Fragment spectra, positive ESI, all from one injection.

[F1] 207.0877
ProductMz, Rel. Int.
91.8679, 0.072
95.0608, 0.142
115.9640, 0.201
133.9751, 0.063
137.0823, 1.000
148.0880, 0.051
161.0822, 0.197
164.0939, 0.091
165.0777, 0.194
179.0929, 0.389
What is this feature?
Composition C9H11N4O2+; not identified further. (p = 0.99). It comes off at 4.9 min.

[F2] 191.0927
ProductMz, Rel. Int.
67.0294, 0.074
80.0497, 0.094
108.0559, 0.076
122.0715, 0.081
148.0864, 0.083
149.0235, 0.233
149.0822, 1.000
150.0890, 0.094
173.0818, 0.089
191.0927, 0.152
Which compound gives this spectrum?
C9H11N4O+; most likely C9H10N4O as [M+H]+. No structure assigned. (p = 0.76). It comes off at 2.9 min.

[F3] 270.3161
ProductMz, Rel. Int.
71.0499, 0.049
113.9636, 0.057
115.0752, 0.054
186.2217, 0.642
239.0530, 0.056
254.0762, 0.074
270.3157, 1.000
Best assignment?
Composition C18H40N+; not identified further. (p = 0.97). It comes off at 2.4 min.

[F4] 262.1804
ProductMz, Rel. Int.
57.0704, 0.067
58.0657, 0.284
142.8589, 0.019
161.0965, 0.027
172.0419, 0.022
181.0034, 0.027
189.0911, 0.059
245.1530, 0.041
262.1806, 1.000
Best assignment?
Composition C16H24NO2+; not identified further. (p = 1.00). It comes off at 5.9 min.

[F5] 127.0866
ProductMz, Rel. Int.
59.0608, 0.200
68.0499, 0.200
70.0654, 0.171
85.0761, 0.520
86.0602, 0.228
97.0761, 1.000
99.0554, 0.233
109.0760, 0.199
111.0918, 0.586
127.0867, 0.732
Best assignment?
Composition C6H11N2O+; not identified further. (p = 1.00). It comes off at 4.1 min.

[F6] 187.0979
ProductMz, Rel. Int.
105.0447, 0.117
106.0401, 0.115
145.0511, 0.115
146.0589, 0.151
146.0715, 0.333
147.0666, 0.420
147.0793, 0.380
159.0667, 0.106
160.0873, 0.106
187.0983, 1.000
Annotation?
Best ion formula, uncertain: C10H11N4+. (p = 0.65). It comes off at 5.3 min.

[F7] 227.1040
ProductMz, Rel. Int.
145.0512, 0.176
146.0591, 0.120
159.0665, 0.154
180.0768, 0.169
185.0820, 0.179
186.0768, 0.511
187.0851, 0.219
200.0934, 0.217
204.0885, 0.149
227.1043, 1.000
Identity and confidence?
Best ion formula, uncertain: C11H11N6+. (p = 0.80). It comes off at 3.9 min.

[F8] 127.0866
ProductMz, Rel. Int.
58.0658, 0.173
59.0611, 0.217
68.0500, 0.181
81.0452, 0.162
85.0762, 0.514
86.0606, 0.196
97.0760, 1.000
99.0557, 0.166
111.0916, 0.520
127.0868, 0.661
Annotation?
Composition C6H11N2O+; not identified further. (p = 1.00). It comes off at 4.8 min.

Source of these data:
Mass spectrometer: Q Exactive
Run details: run type: blank
Dataset: Cheese culture extracts 20190516
Tags: cheese, bacteria, siderophore
Repository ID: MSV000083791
